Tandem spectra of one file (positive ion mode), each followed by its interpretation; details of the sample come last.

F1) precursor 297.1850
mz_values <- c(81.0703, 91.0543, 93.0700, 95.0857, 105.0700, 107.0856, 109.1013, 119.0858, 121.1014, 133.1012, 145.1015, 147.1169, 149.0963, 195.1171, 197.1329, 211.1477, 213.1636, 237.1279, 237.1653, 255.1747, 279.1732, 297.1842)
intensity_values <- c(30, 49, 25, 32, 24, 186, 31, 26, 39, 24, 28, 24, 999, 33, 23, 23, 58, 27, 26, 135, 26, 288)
label <- c(NA, "C7H7+", NA, NA, NA, "C8H11+", NA, NA, NA, NA, NA, NA, "C10H13O+", NA, NA, NA, "C16H21+", NA, NA, "C18H23O+", NA, "C20H25O2+ precursor")
ID: The ion is C20H25O2+. (p = 1.00). RT 9.9 min.

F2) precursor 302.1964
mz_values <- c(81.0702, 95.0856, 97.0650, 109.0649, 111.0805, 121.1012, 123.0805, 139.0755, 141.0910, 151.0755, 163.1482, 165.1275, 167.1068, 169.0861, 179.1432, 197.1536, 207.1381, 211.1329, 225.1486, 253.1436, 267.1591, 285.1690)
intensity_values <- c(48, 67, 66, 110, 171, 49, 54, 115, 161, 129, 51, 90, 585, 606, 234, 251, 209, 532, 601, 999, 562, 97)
label <- c("C6H9+", "C7H11+", "C6H9O+", "C7H9O+", "C7H11O+", "C9H13+", "C8H11O+", "C8H11O2+", "C8H13O2+", "C9H11O2+", "C12H19+", "C11H17O+", "C10H15O2+", "C9H13O3+", "C12H19O+", "C12H21O2+", "C13H19O2+", "C12H19O3+", "C13H21O3+", "C14H21O4+", "C15H23O4+", "C15H25O5+")
ID: The ion is C15H28NO5+. (p = 1.00). RT 9.9 min.

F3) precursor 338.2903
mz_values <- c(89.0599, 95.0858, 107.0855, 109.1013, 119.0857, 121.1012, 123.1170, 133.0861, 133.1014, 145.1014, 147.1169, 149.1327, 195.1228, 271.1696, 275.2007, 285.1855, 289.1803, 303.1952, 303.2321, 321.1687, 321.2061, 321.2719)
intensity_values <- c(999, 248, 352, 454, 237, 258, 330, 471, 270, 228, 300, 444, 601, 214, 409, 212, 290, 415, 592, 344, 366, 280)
label <- c(NA, "C7H11+", "C8H11+", "C8H13+", "C9H11+", "C9H13+", "C9H15+", NA, "C10H13+", NA, "C11H15+", "C11H17+", "C8H19O5+", NA, NA, NA, NA, NA, NA, NA, NA, NA)
ID: Ion C17H40NO5+, likely [M+NH4]+ of C17H36O5; structure open. Class: Organooxygen compounds. (p = 0.97). RT 9.9 min.

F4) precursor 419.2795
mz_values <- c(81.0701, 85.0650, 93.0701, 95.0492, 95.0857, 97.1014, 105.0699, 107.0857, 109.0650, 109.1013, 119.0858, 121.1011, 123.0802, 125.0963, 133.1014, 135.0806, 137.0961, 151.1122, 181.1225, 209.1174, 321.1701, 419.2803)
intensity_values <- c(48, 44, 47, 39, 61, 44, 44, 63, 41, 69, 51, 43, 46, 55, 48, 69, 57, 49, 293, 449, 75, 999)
label <- c("C6H9+", "C5H9O+", "C7H9+", "C6H7O+", "C7H11+", "C7H13+", "C8H9+", "C8H11+", "C7H9O+", "C8H13+", "C9H11+", "C9H13+", "C8H11O+", "C8H13O+", "C10H13+", "C9H11O+", "C9H13O+", "C10H15O+", "C11H17O2+", "C12H17O3+", "C18H25O5+", "C25H39O5+ precursor")
ID: The ion is C25H39O5+. Class: Prenol lipids. (p = 1.00). RT 9.9 min.

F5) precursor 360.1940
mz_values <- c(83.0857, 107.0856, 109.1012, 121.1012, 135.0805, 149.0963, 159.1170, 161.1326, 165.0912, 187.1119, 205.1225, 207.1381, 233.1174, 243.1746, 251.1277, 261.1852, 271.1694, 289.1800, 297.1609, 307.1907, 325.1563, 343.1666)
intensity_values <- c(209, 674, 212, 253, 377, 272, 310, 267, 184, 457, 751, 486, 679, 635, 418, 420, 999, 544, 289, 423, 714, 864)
label <- c("C6H11+", "C8H11+", "C8H13+", "C9H13+", "C9H11O+", "C10H13O+", "C12H15+", "C12H17+", "C10H13O2+", "C13H15O+", NA, "C13H19O2+", NA, "C17H23O+", NA, "C17H25O2+", NA, NA, "C17H26ClO2+", NA, "C18H26ClO3+", "C18H28ClO4+")
ID: The ion is C18H31ClNO4+. (p = 0.91). RT 10.0 min.

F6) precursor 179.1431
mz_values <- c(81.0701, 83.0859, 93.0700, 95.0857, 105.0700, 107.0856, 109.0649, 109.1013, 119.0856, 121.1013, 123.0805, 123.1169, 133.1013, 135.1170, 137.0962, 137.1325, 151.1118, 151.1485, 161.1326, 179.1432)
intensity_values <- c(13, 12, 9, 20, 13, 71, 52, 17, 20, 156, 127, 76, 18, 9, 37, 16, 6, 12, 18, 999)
label <- c("C6H9+", "C6H11+", "C7H9+", "C7H11+", "C8H9+", "C8H11+", "C7H9O+", "C8H13+", "C9H11+", "C9H13+", "C8H11O+", "C9H15+", "C10H13+", "C10H15+", "C9H13O+", "C10H17+", NA, "C11H19+", "C12H17+", "C12H19O+ precursor")
ID: The ion is C12H19O+. (p = 1.00). RT 10.0 min.

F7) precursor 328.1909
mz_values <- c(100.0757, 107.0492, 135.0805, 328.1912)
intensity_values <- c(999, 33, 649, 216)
label <- c("C5H10NO+", NA, "C9H11O+", "C20H26NO3+ precursor")
ID: The ion is C20H26NO3+. Class: Benzene and substituted derivatives. (p = 1.00). RT 10.0 min.

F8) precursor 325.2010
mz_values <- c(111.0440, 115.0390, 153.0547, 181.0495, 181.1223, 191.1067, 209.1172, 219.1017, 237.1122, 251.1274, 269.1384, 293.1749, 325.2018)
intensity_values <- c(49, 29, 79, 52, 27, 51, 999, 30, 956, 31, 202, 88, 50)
label <- c("C6H7O2+", NA, "C8H9O3+", "C9H9O4+", NA, "C12H15O2+", "C12H17O3+", NA, "C13H17O4+", NA, "C14H21O5+", "C17H25O4+", "C18H29O5+ precursor")
ID: Tentative composition C18H29O5+. (p = 0.84). RT 10.0 min.

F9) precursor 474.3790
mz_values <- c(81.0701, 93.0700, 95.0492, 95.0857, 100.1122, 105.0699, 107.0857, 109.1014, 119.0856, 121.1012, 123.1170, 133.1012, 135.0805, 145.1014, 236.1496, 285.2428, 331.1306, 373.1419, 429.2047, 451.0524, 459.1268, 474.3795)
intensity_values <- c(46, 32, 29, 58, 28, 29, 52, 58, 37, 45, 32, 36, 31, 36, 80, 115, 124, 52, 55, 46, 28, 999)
label <- c("C6H9+", "C7H9+", "C6H7O+", "C7H11+", "C6H14N+", "C8H9+", "C8H11+", "C8H13+", "C9H11+", "C9H13+", "C9H15+", "C10H13+", "C9H11O+", NA, "C10H22NO5+", "C17H33O3+", NA, NA, NA, NA, NA, "C26H52NO6+ precursor")
ID: Lipid: LDGTS 16:0 (C26H51NO6, [M+H]+). Branching and the place of the chain on the backbone are not determined. RT 10.0 min.

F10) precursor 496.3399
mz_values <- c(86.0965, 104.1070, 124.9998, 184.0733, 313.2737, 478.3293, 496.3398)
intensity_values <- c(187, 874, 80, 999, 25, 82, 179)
label <- c("C5H12N+", "C5H14NO+", "C2H6O4P+", "C5H15NO4P+", NA, "C24H49NO6P+", "C24H51NO7P+ precursor")
ID: Lipid: LPC 16:0 (C24H50NO7P, [M+H]+). RT 10.0 min.

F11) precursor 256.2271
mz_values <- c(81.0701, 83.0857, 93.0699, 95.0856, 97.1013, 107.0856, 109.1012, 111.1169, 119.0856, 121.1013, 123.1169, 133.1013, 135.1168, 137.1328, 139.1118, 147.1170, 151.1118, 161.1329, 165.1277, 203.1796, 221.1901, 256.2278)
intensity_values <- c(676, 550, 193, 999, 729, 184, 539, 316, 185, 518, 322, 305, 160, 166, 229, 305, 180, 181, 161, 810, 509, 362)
label <- c("C6H9+", "C6H11+", "C7H9+", "C7H11+", "C7H13+", "C8H11+", "C8H13+", "C8H15+", "C9H11+", "C9H13+", "C9H15+", "C10H13+", "C10H15+", "C10H17+", "C9H15O+", NA, NA, "C12H17+", NA, "C15H23+", "C15H25O+", "C15H30NO2+ precursor")
ID: The ion is C15H30NO2+. (p = 0.99). RT 10.1 min.

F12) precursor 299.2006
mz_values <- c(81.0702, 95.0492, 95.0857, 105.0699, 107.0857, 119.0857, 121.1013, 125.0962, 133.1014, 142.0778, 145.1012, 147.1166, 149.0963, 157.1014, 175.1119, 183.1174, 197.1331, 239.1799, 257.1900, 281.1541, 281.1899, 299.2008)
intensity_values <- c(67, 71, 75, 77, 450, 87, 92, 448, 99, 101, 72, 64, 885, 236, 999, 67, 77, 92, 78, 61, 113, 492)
label <- c("C6H9+", "C6H7O+", "C7H11+", "C8H9+", "C8H11+", "C9H11+", "C9H13+", "C8H13O+", "C10H13+", "C11H10+•", NA, "C11H15+", "C10H13O+", "C12H13+", "C12H15O+", "C14H15+", "C15H17+", "C18H23+", "C18H25O+", NA, "C20H25O+", "C20H27O2+ precursor")
ID: The ion is C20H27O2+. (p = 1.00). RT 10.1 min.

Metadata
Source given for the study: Ocean Environmental Samples
Acquired on: Q Exactive
Method: Q Exactive
Project: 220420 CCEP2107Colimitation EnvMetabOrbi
Tags: Ocean
